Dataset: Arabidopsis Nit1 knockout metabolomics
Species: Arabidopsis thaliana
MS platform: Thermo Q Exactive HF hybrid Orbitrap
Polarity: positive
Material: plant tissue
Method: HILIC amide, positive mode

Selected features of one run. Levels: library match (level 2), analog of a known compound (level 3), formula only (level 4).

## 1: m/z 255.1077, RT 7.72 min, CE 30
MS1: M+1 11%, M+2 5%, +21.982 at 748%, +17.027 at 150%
[57.0338,0.343](C3H5O+) [61.0287,0.413](C2H5O2+) [70.0651,0.055] [73.0285,0.210](C3H5O2+) [75.0442,0.316](C3H7O2+) [85.0285,0.717](C4H5O2+) [91.0391,1.000](C3H7O3+) [93.0547,0.669](C3H9O3+) [97.0285,0.262](C5H5O2+) [112.0872,0.115] [115.0388,0.043](C5H7O3+) [127.0390,0.261](C6H7O3+) [145.0496,0.368](C6H9O4+) [158.0921,0.099] [163.0602,0.278](C6H11O5+ (loss of C3H8O3)) [214.0091,0.069] [237.0865,0.050] [238.1194,0.043]
-> C9H19O8+; most likely C9H18O8 as [M+H]+. No structure assigned. Class: Glycerolipids. Estimated probability 0.99.
Structure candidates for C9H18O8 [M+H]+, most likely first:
  45% OCC(O)COC1OC(CO)C(O)C(O)C1O
  22% 2-(alpha-galactosyl)glycerol, OCC(CO)OC1OC(CO)C(O)C(O)C1O
  5% OCC(CO)OC1(O)COC(CO)C(O)C1O
  28% other

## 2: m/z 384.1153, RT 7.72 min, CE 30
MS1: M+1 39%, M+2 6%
[162.0775,0.046](C7H8N5+) [234.0624,0.062](C9H8N5O3+) [252.0727,1.000](C9H10N5O4+) [384.1150,0.309](C14H18N5O8+ precursor)
-> [M+H]+, C14H17N5O8, O=C(O)CC(Nc1ncnc2c1ncn2C1OC(CO)C(O)C1O)C(=O)O, S-N6-succinyladenosine [level 2]. Belongs to Nucleosides, nucleotides, and analogues > Purine nucleosides.

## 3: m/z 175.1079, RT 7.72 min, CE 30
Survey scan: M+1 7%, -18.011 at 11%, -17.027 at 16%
[70.0652,0.055](C4H8N+) [85.0286,0.094](C4H5O2+ (loss of C3H10N2O)) [86.0061,0.047] [86.0601,0.135](C4H8NO+ (loss of C3H7NO2)) [97.0284,0.053](C5H5O2+ (loss of C2H10N2O)) [98.0601,0.569](C5H8NO+ (loss of C2H7NO2)) [99.0444,0.040](C5H7O2+ (loss of C2H8N2O)) [112.0760,0.083](C6H10NO+ (loss of CH5NO2)) [115.0867,0.156](C5H11N2O+ (loss of C2H4O2)) [116.0707,0.655](C5H10NO2+ (loss of C2H5NO)) [129.0182,0.086] [132.0114,0.201] [139.0029,0.088] [139.0867,0.350](C7H11N2O+ (loss of 2 H2O)) [140.0706,0.203](C7H10NO2+ (loss of H2O + NH3)) [157.0973,0.587](C7H13N2O2+ (loss of H2O)) [158.0812,1.000](C7H12NO3+ (loss of NH3)) [175.1065,0.150](C7H15N2O3+ precursor)
-> C7H15N2O3+; most likely C7H14N2O3 as [M+H]+. No structure assigned. Class: Carboxylic acids and derivatives. Estimated probability 0.87.

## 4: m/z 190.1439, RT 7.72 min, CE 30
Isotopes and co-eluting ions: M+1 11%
[60.0811,0.048](C3H10N+) [81.0699,0.005](C6H9+) [83.0856,0.009](C6H11+) [85.0649,0.049](C5H9O+) [98.0966,0.009](C6H12N+ (loss of C3H8O3)) [116.0708,0.011](C5H10NO2+ (loss of C4H10O)) [126.0914,0.053](C7H12NO+ (loss of C2H8O2)) [144.1021,0.084](C7H14NO2+ (loss of C2H6O)) [144.1384,0.073](C8H18NO+ (loss of CH2O2)) [172.0969,0.041] [190.1438,1.000](C9H20NO3+ precursor)
-> The ion is C9H20NO3+. Estimated probability 0.99.

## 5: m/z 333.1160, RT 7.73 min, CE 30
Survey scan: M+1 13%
[72.0809,0.014] [95.0128,0.033](C5H3O2+) [110.0712,0.018] [136.0792,0.044] [141.0183,0.045](C6H5O4+) [153.0522,0.021](C6H10NaO3+) [156.0769,0.014] [157.0132,0.039](C6H5O5+) [171.0630,0.187](C6H12NaO4+) [177.0396,0.044](C6H9O6+) [185.0423,0.038](C6H10NaO5+) [198.0333,0.018] [203.0529,0.068](C6H12NaO6+) [251.0959,0.012] [271.1156,0.034](C11H20NaO6+ (loss of CH2O3)) [287.1103,0.222](C11H20NaO7+ (loss of CH2O2)) [315.0939,0.015] [333.1153,1.000](C12H22NaO9+ precursor)
-> C12H22NaO9+; most likely C12H22O9 as [M+Na]+. No structure assigned. Estimated probability 0.96.

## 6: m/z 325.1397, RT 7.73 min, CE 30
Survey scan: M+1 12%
[145.0761,0.626](C9H9N2+) [163.0866,0.137](C9H11N2O+) [325.1396,1.000](C15H21N2O6+ precursor)
-> C15H21N2O6+; most likely C15H20N2O6 as [M+H]+. No structure assigned. Estimated probability 0.98.

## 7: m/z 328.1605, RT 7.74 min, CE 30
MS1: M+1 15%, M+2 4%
[85.0285,0.083](C4H5O2+) [85.0649,0.064](C5H9O+) [103.0754,1.000](C5H11O2+) [149.0809,0.224](C6H13O4+) [166.0725,0.112]
-> C12H26NO9+; most likely C12H22O9 as [M+NH4]+. No structure assigned. Estimated probability 0.97.

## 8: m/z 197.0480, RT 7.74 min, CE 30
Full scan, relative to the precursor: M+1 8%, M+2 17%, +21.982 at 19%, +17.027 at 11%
[73.0107,0.128](C3H5S+) [85.0648,0.045](C5H9O+) [89.0056,0.111](C3H5OS+) [89.0234,0.258](C3H5O3+) [91.0213,1.000](C3H7OS+) [103.0393,0.049](C4H7O3+ (loss of C2H6O2S)) [107.0162,0.435](C3H7O2S+ (loss of C3H6O3)) [109.0319,0.180](C3H9O2S+ (loss of C3H4O3)) [120.9955,0.079](C3H5O3S+ (loss of C3H8O2)) [133.0318,0.445](C5H9O2S+ (loss of CH2O2 + H2O)) [137.0597,0.082] [147.0443,0.048] [151.0426,0.072](C5H11O3S+ (loss of CH2O2)) [161.0266,0.085](C6H9O3S+ (loss of 2 H2O)) [179.0373,0.568](C6H11O4S+ (loss of H2O)) [197.0480,0.599](C6H13O5S+ precursor)
-> C6H13O5S+; most likely C6H12O5S as [M+H]+. No structure assigned. Estimated probability 0.90.
Structure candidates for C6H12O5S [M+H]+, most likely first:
  17% O=C(O)C(O)CSCC(O)CO (in silico)
  83% other

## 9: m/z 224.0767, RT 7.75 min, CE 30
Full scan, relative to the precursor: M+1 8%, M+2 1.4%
[86.0602,0.173] [103.0391,1.000](C4H7O3+) [105.0184,0.145](C3H5O4+) [178.0721,0.070](C6H12NO5+ (loss of CH2O2))
-> C7H14NO7+; most likely C7H10O7 as [M+NH4]+. No structure assigned. Estimated probability 0.97.

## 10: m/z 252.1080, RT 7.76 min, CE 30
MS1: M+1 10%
[74.0602,0.052](C3H8NO+) [86.0602,0.184](C4H8NO+) [111.0442,0.116](C6H7O2+) [136.0623,0.070] [140.0706,0.083](C7H10NO2+) [141.0786,1.000] [162.0776,0.163] [188.0573,0.050] [192.0515,0.072] [206.0674,0.052] [216.0869,0.744](C9H14NO5+ (loss of 2 H2O)) [234.0633,0.077] [234.0975,0.566](C9H16NO6+ (loss of H2O)) [252.1081,0.420](C9H18NO7+ precursor)
-> C9H18NO7+; most likely C9H17NO7 as [M+H]+. No structure assigned. Estimated probability 0.95.

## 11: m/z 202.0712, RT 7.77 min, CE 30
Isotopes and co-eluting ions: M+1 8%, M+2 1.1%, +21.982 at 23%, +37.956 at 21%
[65.0058,0.081] [70.0652,0.646](C4H8N+) [79.0543,0.046](C6H7+) [82.0652,0.066](C5H8N+) [93.0699,0.160](C7H9+) [96.0809,0.057](C6H10N+) [114.0551,0.479](C5H8NO2+ (loss of C3H4O3)) [116.0707,0.057](C5H10NO2+ (loss of C3H2O3)) [121.1012,0.080] [138.0551,0.268](C7H8NO2+ (loss of CH2O2 + H2O)) [138.1278,0.361] [142.0500,0.059](C6H8NO3+ (loss of C2H4O2)) [156.0655,1.000](C7H10NO3+ (loss of CH2O2)) [166.0500,0.049](C8H8NO3+ (loss of 2 H2O)) [184.0606,0.373](C8H10NO4+ (loss of H2O)) [202.0712,0.214](C8H12NO5+ precursor)
-> C8H12NO5+; most likely C8H11NO5 as [M+H]+. No structure assigned. Class: Carboxylic acids and derivatives. Estimated probability 0.95.
Structure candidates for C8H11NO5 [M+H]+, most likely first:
  22% 1-(2-carboxyacetyl)pyrrolidine-2-carboxylic acid, O=C(O)CC(=O)N1CCCC1C(=O)O
  78% other

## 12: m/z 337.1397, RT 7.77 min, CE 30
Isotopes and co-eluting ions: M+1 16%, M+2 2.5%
[84.0809,0.112](C5H10N+) [130.0864,0.073](C6H12NO2+) [147.1129,0.167](C6H15N2O2+) [173.0233,0.052] [191.0340,1.000](C10H7O4+) [274.1073,0.068](C15H16NO4+ (loss of CH5NO2)) [319.1288,0.044](C16H19N2O5+ (loss of H2O)) [337.1384,0.311](C16H21N2O6+ precursor)
-> C16H21N2O6+; most likely C16H20N2O6 as [M+H]+. No structure assigned. Class: Carboxylic acids and derivatives. Estimated probability 0.93.
Structure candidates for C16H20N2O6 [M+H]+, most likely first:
  16% NC(CCCCNC(=O)C=Cc1ccc(O)c(C(=O)O)c1)C(=O)O (in silico)
  84% other
